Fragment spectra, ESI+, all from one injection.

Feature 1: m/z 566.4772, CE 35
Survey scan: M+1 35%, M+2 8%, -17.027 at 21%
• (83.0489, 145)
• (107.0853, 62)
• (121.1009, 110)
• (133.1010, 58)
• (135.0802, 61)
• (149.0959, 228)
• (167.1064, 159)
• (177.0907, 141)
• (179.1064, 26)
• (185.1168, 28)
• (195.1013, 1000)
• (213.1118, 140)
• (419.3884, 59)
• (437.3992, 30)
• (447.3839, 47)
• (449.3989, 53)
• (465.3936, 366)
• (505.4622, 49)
Peaks explained: 465.3936 C29H53O4+, 195.1013 C11H15O3+, 149.0959 C10H13O+. Ion formula probably C34H64NO5+. It comes off at 7.7 min.

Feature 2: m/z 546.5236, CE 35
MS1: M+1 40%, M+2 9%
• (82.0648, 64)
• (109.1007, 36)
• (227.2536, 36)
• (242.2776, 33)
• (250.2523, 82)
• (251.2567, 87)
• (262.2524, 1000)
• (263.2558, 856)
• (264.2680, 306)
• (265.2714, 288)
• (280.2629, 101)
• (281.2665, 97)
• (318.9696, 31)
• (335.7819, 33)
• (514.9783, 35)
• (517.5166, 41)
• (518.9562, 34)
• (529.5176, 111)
Composition C36H68NO2+; not identified further. This ion alone may not settle the call. It comes off at 7.8 min.

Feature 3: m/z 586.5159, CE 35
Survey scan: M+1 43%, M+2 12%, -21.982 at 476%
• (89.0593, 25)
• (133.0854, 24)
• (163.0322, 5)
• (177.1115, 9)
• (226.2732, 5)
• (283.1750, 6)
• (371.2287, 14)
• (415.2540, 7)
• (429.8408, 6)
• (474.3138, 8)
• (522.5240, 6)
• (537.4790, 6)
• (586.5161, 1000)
Lipid Cer 36:2;O2 (C36H69NO3, [M+Na]+); chains and positions are not fixed. This ion alone may not settle the call. It comes off at 7.8 min.

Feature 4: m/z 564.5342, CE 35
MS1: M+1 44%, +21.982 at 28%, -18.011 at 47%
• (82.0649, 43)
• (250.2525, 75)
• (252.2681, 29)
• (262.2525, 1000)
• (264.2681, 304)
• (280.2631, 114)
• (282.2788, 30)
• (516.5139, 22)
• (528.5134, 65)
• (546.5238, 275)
Fragment formulas: 546.5238 C36H68NO2+, 528.5134 C36H66NO+, 280.2631 C18H34NO+, 264.2681 C18H34N+, 262.2525 C18H32N+, 250.2525 C17H32N+. Lipid: Cer 36:2;O2 (C36H69NO3, [M+H]+). It comes off at 7.8 min.

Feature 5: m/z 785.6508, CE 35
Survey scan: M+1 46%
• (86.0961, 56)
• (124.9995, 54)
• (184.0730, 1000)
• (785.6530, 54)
Assigned ions: 184.0730 C5H15NO4P+, 124.9995 C2H6O4P+, 86.0961 C5H12N+. Level 3: SM 40:2;O2 | C45H89N2O6P | [M+H]+. Sum composition; the individual chains are not resolved. It comes off at 7.9 min.

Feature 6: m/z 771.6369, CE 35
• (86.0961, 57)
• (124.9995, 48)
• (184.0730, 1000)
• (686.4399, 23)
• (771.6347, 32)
Assigned ions: 184.0730 C5H15NO4P+, 124.9995 C2H6O4P+, 86.0961 C5H12N+. SM 39:2;O2, C44H87N2O6P, [M+H]+; sphingomyelin by its class-specific fragments. It comes off at 8.0 min.

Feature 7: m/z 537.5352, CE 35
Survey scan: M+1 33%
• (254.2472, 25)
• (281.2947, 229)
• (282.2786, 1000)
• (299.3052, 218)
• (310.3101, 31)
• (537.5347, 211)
Fragment formulas: 299.3052 C18H39N2O+, 282.2786 C18H36NO+, 281.2947 C18H37N2+. Composition C34H69N2O2+; not identified further. Class: Fatty Acyls. It comes off at 8.0 min.

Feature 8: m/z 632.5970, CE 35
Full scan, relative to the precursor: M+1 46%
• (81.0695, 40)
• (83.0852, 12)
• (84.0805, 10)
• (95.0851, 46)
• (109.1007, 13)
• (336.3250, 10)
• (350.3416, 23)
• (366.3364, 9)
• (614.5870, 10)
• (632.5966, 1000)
Main product ions: 350.3416 C23H44NO+, 95.0851 C7H11+, 81.0695 C6H9+. Composition C41H78NO3+; not identified further. It comes off at 8.1 min.

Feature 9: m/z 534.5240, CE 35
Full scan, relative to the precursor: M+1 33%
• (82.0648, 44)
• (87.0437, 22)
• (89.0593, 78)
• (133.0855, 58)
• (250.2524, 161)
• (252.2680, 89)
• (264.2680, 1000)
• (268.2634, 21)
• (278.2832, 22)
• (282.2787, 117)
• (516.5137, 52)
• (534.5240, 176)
Assigned ions: 264.2680 C18H34N+, 250.2524 C17H32N+. Composition C35H68NO2+; not identified further. Class: Sphingolipids. It comes off at 8.1 min.

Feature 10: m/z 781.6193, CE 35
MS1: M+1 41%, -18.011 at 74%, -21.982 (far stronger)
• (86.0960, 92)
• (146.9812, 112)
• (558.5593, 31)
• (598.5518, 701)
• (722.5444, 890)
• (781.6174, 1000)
Fragments: 722.5444 C40H78NNaO6P+, 146.9812 C2H5NaO4P+. Likely formula C43H87N2O6P ([M+Na]+, ion C43H87N2NaO6P+). Class: Sphingolipids. It comes off at 8.3 min.

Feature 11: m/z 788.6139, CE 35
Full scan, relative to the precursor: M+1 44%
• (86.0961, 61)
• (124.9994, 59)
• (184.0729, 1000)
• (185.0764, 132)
Fragments: 184.0729 C5H15NO4P+, 86.0961 C5H12N+. phosphatidylcholine; PC 36:1; C44H86NO8P; [M+H]+. Only the total of carbons and double bonds is known. It comes off at 8.3 min.

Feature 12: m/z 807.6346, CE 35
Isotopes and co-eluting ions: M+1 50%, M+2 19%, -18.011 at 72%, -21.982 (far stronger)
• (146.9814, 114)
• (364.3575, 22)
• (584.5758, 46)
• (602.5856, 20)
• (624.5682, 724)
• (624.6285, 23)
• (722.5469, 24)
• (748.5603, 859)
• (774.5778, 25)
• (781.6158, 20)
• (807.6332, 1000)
Fragment formulas: 748.5603 C42H80NNaO6P+, 584.5758 C40H74NO+, 146.9814 C2H5NaO4P+. Lipid SM 40:2;O2 (C45H89N2O6P, [M+Na]+); chains and positions are not fixed. It comes off at 8.3 min.

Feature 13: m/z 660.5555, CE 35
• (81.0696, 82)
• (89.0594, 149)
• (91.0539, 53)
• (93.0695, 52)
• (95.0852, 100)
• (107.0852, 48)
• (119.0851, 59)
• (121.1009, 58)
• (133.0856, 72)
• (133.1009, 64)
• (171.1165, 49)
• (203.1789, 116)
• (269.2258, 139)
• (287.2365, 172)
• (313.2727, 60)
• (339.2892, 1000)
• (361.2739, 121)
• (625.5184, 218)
Peaks explained: 625.5184 C41H69O4+, 339.2892 C21H39O3+, 287.2365 C20H31O+, 269.2258 C20H29+. Likely formula C41H70O5 ([M+NH4]+, ion C41H74NO5+). Class: Glycerolipids. It comes off at 8.4 min.

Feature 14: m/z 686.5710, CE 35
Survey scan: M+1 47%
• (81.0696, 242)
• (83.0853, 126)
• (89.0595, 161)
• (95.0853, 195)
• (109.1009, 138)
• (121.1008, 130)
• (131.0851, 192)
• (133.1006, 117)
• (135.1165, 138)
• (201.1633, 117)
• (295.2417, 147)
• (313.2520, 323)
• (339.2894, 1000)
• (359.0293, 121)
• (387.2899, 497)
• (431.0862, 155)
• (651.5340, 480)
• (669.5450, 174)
Assigned ions: 651.5340 C43H71O4+, 339.2894 C21H39O3+, 313.2520 C22H33O+, 131.0851 C10H11+, 95.0853 C7H11+, 81.0696 C6H9+. Level 3: DG 18:1_22:5 | C43H72O5 | [M+NH4]+. It comes off at 8.4 min.

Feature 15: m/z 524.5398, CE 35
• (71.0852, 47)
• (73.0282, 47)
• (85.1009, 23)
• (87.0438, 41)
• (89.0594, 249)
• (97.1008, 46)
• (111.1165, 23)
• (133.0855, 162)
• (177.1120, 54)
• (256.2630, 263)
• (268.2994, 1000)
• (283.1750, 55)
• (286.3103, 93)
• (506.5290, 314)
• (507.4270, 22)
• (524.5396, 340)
Main product ions: 506.5290 C34H68NO+, 268.2994 C18H38N+. Likely formula C34H69NO2 ([M+H]+, ion C34H70NO2+). It comes off at 8.5 min.
Chance of each structure for C34H69NO2 [M+H]+: N-[(2S,3R)-3-hydroxyoctadecan-2-yl]hexadecanamide, CCCCCCCCCCCCCCCC(=O)NC(C)C(O)CCCCCCCCCCCCCCC 30%; other 70%

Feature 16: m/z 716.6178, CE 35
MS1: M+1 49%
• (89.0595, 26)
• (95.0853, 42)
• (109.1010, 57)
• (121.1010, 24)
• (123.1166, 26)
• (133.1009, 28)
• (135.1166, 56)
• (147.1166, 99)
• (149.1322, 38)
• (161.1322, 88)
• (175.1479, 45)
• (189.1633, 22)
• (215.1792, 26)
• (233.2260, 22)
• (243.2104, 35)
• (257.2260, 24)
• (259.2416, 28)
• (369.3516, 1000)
Peaks explained: 369.3516 C27H45+, 161.1322 C12H17+, 147.1166 C11H15+. Formula C45H78O5 ([M+NH4]+), rings plus double bonds: 7. No structure assigned. It comes off at 8.5 min.

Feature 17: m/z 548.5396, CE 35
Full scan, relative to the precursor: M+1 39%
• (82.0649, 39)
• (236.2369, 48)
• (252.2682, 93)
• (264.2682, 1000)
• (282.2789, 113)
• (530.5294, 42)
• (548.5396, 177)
Fragment formulas: 282.2789 C18H36NO+, 264.2682 C18H34N+, 252.2682 C17H34N+, 236.2369 C16H30N+. Composition C36H70NO2+; not identified further. Class: Sphingolipids. It comes off at 8.6 min.

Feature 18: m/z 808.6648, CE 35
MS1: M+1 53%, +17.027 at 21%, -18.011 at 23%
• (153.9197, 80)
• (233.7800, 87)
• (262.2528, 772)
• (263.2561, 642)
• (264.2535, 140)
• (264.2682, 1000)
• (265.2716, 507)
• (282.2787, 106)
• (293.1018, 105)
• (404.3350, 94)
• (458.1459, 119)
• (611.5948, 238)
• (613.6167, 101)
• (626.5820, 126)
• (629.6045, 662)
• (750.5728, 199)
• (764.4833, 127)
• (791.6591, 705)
Assigned ions: 629.6045 C39H81O5+, 611.5948 C39H79O4+, 264.2682 C18H34N+, 262.2528 C18H32N+. Lipid: HexCer 42:3;O2 (C48H89NO8, [M+H]+). It comes off at 8.6 min.

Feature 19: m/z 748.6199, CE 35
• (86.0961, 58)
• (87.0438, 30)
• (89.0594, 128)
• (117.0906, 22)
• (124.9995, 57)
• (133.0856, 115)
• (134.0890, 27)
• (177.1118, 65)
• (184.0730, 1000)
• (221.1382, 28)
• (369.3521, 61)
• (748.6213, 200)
Peaks explained: 184.0730 C5H15NO4P+, 124.9995 C2H6O4P+, 86.0961 C5H12N+. Likely formula C42H86NO7P ([M+H]+, ion C42H87NO7P+). Class: Glycerophospholipids. It comes off at 8.7 min.

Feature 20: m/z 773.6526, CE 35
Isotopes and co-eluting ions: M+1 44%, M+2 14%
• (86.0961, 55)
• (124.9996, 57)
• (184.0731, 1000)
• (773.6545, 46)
Likely formula C44H89N2O6P ([M+H]+, ion C44H90N2O6P+). Class: Sphingolipids. It comes off at 8.7 min.

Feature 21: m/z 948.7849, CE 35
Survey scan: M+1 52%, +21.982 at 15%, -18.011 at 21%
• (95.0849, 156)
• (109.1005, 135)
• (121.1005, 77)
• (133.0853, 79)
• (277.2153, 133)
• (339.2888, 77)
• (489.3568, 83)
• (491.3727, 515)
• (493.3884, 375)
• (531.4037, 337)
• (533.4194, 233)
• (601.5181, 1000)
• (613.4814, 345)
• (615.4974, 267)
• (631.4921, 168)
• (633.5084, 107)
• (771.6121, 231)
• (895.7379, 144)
Assigned ions: 601.5181 C39H69O4+, 491.3727 C30H51O5+. [M+NH4]+ of C57H102O9. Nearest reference: TG 54:4;O3; the fit is partial. Class: triacylglycerol. It comes off at 8.8 min.

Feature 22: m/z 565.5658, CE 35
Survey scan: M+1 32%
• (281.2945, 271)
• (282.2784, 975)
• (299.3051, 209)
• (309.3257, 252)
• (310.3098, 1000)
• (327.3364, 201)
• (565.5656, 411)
Peaks explained: 310.3098 C20H40NO+, 282.2784 C18H36NO+, 281.2945 C18H37N2+. Composition C36H73N2O2+; not identified further. Class: Fatty Acyls. It comes off at 8.9 min.

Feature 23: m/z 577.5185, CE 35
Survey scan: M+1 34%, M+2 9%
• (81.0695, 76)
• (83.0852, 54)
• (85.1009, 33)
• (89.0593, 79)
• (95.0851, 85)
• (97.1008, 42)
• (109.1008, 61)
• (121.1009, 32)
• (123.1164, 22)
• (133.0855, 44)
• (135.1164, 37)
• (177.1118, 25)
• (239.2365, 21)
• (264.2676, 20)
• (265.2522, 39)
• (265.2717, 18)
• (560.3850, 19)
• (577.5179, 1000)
Composition C37H69O4+; not identified further. Class: Glycerolipids. It comes off at 9.1 min.

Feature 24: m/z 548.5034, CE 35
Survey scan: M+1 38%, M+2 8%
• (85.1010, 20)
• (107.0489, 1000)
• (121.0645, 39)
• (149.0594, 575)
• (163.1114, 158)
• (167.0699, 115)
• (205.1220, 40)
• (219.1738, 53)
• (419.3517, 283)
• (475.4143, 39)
Composition C35H66NO3+; not identified further. Class: Fatty Acyls. It comes off at 9.1 min.

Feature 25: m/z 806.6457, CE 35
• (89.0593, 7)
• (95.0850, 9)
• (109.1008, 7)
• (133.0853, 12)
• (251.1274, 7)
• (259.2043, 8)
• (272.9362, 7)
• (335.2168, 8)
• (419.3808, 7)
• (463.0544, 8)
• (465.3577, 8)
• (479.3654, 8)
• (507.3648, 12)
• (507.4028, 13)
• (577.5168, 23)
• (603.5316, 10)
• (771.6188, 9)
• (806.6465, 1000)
Lipid HexCer 40:1;O2 (C46H89NO8, [M+Na]+); chains and positions are not fixed. This ion alone may not settle the call. It comes off at 9.2 min.

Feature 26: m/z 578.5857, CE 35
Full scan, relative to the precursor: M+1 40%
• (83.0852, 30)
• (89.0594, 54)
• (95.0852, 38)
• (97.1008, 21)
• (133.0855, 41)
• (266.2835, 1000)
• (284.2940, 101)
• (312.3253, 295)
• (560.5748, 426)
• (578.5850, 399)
Assigned ions: 560.5748 C38H74NO+, 312.3253 C20H42NO+, 284.2940 C18H38NO+, 266.2835 C18H36N+. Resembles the [M+H]+ spectrum of Cer 38:0;O2 (m/z 596.5976); the precursor differs by -H2O. Ion formula C38H76NO2+. Reads as water lost: an anhydro form, or an in-source dehydration ion of the same compound. The link is tentative. It comes off at 9.2 min.

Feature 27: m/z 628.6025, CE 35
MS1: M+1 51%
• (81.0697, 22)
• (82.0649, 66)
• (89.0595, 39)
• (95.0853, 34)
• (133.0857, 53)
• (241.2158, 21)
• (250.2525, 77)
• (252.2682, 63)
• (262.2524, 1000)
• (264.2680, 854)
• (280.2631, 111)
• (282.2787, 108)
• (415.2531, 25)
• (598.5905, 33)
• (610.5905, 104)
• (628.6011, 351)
Fragment formulas: 264.2680 C18H34N+, 262.2524 C18H32N+. Composition C42H78NO2+; not identified further. It comes off at 9.3 min.

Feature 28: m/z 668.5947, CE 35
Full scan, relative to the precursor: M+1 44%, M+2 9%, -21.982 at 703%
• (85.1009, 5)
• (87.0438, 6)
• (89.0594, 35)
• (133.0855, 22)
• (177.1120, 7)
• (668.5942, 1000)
Lipid Cer 42:3;O2 (C42H79NO3, [M+Na]+); chains and positions are not fixed. This ion alone may not settle the call. It comes off at 9.3 min.

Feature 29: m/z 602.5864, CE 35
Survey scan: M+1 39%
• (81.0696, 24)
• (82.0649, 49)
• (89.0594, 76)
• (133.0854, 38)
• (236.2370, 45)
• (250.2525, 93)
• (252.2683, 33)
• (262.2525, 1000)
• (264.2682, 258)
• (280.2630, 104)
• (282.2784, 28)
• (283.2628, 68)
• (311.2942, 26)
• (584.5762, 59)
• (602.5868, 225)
Fragment formulas: 584.5762 C40H74NO+, 283.2628 C18H35O2+, 280.2630 C18H34NO+, 264.2682 C18H34N+, 262.2525 C18H32N+, 250.2525 C17H32N+. Composition C40H76NO2+; not identified further. It comes off at 9.4 min.

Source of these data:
Source: Homo sapiens
MS platform: Obitrap ID-X Tribrid
Time: 2-10 days (fresh, pre-placement)
Material: tibial bone
Method: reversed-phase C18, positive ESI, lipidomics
Decomposition stage: Fresh
Clinical group: deceased body donor
Study: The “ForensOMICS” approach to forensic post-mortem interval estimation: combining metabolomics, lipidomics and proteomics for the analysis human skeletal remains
